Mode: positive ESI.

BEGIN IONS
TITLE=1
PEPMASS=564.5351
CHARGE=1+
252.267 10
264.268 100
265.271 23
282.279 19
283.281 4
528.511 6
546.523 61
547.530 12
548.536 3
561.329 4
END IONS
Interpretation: Lipid: Cer 18:1;O2/18:1 (C36H69NO3, [M+H]+). Retention time: 14.0 min.
Annotated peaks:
m/z 252.267 C17H34N+
m/z 264.268 C18H34N+
m/z 282.279 C18H36NO+
m/z 528.511 C36H66NO+ (loss of 2 H2O)
m/z 546.523 C36H68NO2+ (loss of H2O)

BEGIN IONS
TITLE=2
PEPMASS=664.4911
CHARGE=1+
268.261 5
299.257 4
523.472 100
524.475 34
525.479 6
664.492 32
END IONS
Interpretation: Lipid: PE 30:0 (C35H70NO8P, [M+H]+). Retention time: 12.6 min.
Annotated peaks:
m/z 268.261 C17H34NO+
m/z 299.257 C18H35O3+
m/z 523.472 C33H63O4+ (loss of C2H8NO4P)
m/z 664.492 C35H71NO8P+ precursor

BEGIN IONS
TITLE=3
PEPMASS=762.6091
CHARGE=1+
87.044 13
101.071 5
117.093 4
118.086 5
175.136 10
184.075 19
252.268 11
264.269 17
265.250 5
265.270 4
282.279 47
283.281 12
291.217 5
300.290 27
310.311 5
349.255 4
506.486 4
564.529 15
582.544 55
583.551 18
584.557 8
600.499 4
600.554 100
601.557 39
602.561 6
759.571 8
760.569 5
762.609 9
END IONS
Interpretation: Ion C42H84NO10+, likely [M+H]+ of C42H83NO10; structure open. Class: Sphingolipids. (p = 0.95). Retention time: 12.7 min.
Annotated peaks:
m/z 87.044 C4H7O2+
m/z 118.086 C5H12NO2+
m/z 184.075 C12H10NO+
m/z 252.268 C17H34N+
m/z 264.269 C18H34N+
m/z 265.250 C18H33O+
m/z 282.279 C18H36NO+
m/z 310.311 C20H40NO+
m/z 582.544 C36H72NO4+ (loss of C6H12O6)
m/z 600.554 C36H74NO5+ (loss of C6H10O5)
m/z 762.609 C42H84NO10+ precursor

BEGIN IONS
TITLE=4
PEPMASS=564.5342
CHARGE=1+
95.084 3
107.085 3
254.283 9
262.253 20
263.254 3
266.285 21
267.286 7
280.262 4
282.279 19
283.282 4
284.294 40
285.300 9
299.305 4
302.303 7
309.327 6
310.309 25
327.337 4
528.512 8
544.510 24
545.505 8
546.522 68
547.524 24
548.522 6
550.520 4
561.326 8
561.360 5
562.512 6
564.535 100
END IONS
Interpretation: Ion C36H70NO3+, likely [M+H]+ of C36H69NO3; structure open. Class: Sphingolipids. (p = 0.94). Retention time: 13.6 min.
Annotated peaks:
m/z 95.084 C7H11+
m/z 107.085 C8H11+
m/z 254.283 C17H36N+
m/z 262.253 C18H32N+
m/z 280.262 C18H34NO+
m/z 282.279 C18H36NO+
m/z 284.294 C18H38NO+
m/z 302.303 C18H40NO2+
m/z 310.309 C20H40NO+
m/z 528.512 C36H66NO+ (loss of 2 H2O)
m/z 546.522 C36H68NO2+ (loss of H2O)
m/z 564.535 C36H70NO3+ precursor

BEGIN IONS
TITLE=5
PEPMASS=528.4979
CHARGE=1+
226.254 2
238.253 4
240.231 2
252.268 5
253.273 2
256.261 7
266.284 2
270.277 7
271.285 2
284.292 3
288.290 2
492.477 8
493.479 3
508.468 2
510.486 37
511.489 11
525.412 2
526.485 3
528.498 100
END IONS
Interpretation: Ion C32H66NO4+, likely [M+H]+ of C32H65NO4; structure open. Class: Sphingolipids. (p = 0.97). Retention time: 12.4 min.
Annotated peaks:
m/z 238.253 C16H32N+
m/z 240.231 C15H30NO+
m/z 252.268 C17H34N+
m/z 266.284 C18H36N+
m/z 270.277 C17H36NO+
m/z 492.477 C32H62NO2+ (loss of 2 H2O)
m/z 510.486 C32H64NO3+ (loss of H2O)
m/z 528.498 C32H66NO4+ precursor

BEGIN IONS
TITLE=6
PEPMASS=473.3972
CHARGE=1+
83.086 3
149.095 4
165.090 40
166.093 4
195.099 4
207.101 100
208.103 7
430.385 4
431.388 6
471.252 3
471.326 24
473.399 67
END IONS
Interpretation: alpha-TOCHOPHERYL ACETATE, CC(=O)Oc1c(C)c(C)c2c(c1C)CCC(C)(CCCC(C)CCCC(C)CCCC(C)C)O2 or a close isomer (C31H52O3, [M+H]+). Class: Prenol lipids. (p = 0.98). Retention time: 14.1 min.
Chance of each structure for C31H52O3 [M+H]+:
alpha-TOCHOPHERYL ACETATE, CC(=O)Oc1c(C)c(C)c2c(c1C)CCC(C)(CCCC(C)CCCC(C)CCCC(C)C)O2 (35%)
CCC1COc2c(C)c(C)c(OC(C)=O)c(C)c2C1CCC(C)CCCC(C)CCCC(C)C (9%)
CCCCCCCCCCCCCCCCC1(C)CCc2c(C)c(OC(C)=O)c(C)c(C)c2O1 (7%)
CC(=O)Oc1c(C)c(C)c2c(c1C)CC(CCCC(C)CCCC(C)CCCC(C)C)C(C)O2 (in silico) (3%)
none of these (46%)
Annotated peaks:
m/z 165.090 C10H13O2+
m/z 207.101 C12H15O3+
m/z 431.388 C29H51O2+ (loss of C2H2O)
m/z 473.399 C31H53O3+ precursor

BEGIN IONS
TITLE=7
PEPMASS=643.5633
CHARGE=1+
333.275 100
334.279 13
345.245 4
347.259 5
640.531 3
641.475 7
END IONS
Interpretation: Lipid FA 18:1 ethyl ester (C20H38O2, [2M+Na]+); chains and positions are not fixed. Another ion of the same compound would help confirm this. (p = 0.93). Retention time: 12.3 min.
Annotated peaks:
m/z 333.275 C20H38NaO2+

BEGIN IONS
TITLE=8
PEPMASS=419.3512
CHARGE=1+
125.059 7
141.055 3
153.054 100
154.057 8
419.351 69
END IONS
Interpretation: Ion C27H47O3+, likely [M+H]+ of C27H46O3; structure open. (p = 0.91). Retention time: 12.4 min.
Chance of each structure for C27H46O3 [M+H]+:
CCCCCCCCCCCCCCCCCCCCC1=CC(=O)C=C(OC)C1=O (in silico) (8%)
COc1c(O)cc(O)cc1CCC(C)CCCC(C)CCCC(C)CCC=C(C)C (4%)
none of these (88%)
Annotated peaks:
m/z 125.059 C7H9O2+
m/z 153.054 C8H9O3+
m/z 419.351 C27H47O3+ precursor

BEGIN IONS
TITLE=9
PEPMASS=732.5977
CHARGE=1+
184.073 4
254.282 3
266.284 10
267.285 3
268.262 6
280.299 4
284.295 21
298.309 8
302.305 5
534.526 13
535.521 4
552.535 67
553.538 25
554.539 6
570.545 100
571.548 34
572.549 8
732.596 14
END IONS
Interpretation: Ion C41H82NO9+, likely [M+H]+ of C41H81NO9; structure open. Class: Sphingolipids. (p = 0.99). Retention time: 12.4 min.
Annotated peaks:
m/z 266.284 C18H36N+
m/z 268.262 C17H34NO+
m/z 280.299 C19H38N+
m/z 298.309 C19H40NO+
m/z 302.305 C18H40NO2+
m/z 535.521 C39H67+ (loss of C2H15NO9)
m/z 552.535 C35H70NO3+ (loss of C6H12O6)
m/z 570.545 C35H72NO4+ (loss of C6H10O5)
m/z 732.596 C41H82NO9+ precursor

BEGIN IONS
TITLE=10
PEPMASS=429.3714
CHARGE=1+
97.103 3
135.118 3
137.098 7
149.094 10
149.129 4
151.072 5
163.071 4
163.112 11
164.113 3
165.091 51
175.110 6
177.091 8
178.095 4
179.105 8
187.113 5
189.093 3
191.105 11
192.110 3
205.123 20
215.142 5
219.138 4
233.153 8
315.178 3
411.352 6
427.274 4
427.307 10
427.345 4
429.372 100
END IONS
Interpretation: Ion formula C29H49O2+; adduct and structure open. (p = 0.98). Retention time: 13.3 min.
Annotated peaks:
m/z 165.091 C10H13O2+
m/z 175.110 C12H15O+
m/z 177.091 C11H13O2+
m/z 179.105 C11H15O2+
m/z 191.105 C12H15O2+
m/z 215.142 C15H19O+
m/z 219.138 C14H19O2+
m/z 233.153 C15H21O2+ (loss of C14H28)
m/z 429.372 C29H49O2+ precursor

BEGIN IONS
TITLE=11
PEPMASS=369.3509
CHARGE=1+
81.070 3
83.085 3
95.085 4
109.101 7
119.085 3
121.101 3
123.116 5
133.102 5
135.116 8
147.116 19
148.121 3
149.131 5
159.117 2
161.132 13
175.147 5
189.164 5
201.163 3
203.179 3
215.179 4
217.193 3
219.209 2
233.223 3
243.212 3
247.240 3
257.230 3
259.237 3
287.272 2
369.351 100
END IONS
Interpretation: Ion formula C27H45+; adduct and structure open. Class: Steroids and steroid derivatives. (p = 1.00). Retention time: 13.3 min.
Annotated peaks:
m/z 81.070 C6H9+
m/z 83.085 C6H11+
m/z 95.085 C7H11+
m/z 109.101 C8H13+
m/z 119.085 C9H11+
m/z 121.101 C9H13+
m/z 123.116 C9H15+
m/z 135.116 C10H15+
m/z 147.116 C11H15+
m/z 149.131 C11H17+
m/z 159.117 C12H15+
m/z 161.132 C12H17+
m/z 175.147 C13H19+ (loss of C14H26)
m/z 189.164 C14H21+ (loss of C13H24)
m/z 201.163 C15H21+ (loss of C12H24)
m/z 203.179 C15H23+ (loss of C12H22)
m/z 215.179 C16H23+ (loss of C11H22)
m/z 219.209 C16H27+ (loss of C11H18)
m/z 287.272 C21H35+ (loss of C6H10)
m/z 369.351 C27H45+ precursor

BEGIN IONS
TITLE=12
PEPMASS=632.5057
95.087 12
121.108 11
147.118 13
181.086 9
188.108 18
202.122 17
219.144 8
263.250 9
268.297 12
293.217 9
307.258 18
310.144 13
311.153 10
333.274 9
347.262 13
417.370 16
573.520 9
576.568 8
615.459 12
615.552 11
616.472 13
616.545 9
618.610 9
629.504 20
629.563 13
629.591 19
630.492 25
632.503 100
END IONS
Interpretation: Not annotated. Retention time: 14.0 min.

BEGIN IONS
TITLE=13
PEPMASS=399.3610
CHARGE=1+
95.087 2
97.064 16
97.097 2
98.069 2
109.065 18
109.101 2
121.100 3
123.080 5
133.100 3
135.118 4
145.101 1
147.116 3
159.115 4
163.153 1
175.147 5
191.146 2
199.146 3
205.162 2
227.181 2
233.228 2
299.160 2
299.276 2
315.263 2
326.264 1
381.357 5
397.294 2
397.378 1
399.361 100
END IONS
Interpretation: Ion formula C28H47O+; adduct and structure open. Class: Steroids and steroid derivatives. (p = 0.99). Retention time: 13.3 min.
Chance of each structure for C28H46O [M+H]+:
CCC(C)CCCC(C)C1CCC2C3CCC4=CC(=O)CCC4(C)C3CCC12C (21%)
campest-4-en-3-one, CC(C)C(C)CCC(C)C1CCC2C3CCC4=CC(=O)CCC4(C)C3CCC12C (8%)
CC(C)CCCC(C)C1CCC2C3C(C)CC4=CC(=O)CCC4(C)C3CCC12C (5%)
CCC(CCCC(C)C)C1CCC2C3CCC4=CC(=O)CCC4(C)C3CCC12C (4%)
none of these (62%)
Annotated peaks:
m/z 97.064 C6H9O+
m/z 109.065 C7H9O+
m/z 109.101 C8H13+
m/z 121.100 C9H13+
m/z 123.080 C8H11O+
m/z 133.100 C10H13+
m/z 145.101 C11H13+
m/z 147.116 C11H15+
m/z 159.115 C12H15+
m/z 175.147 C13H19+
m/z 399.361 C28H47O+ precursor

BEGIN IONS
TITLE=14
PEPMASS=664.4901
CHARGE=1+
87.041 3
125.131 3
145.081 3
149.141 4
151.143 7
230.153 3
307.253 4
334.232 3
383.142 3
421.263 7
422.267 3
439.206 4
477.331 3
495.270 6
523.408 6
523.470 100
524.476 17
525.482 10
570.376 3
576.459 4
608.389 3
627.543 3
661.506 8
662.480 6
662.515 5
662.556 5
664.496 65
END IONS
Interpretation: Fragments are those of a phosphatidylethanolamine. Mass fits PE 30:0, C35H70NO8P, as [M+H]+. Retention time: 13.0 min.
Annotated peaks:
m/z 523.470 C33H63O4+ (loss of C2H8NO4P)
m/z 576.459 C35H62NO5+ (loss of H9O3P)
m/z 664.496 C35H71NO8P+ precursor

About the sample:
Sample origin: Mus musculus
Mass spectrometer: Bruker impact HD (Q-TOF)
Preparation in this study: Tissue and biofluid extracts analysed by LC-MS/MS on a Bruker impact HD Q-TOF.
Sample metadata: time: embryonic day 17.5
Title: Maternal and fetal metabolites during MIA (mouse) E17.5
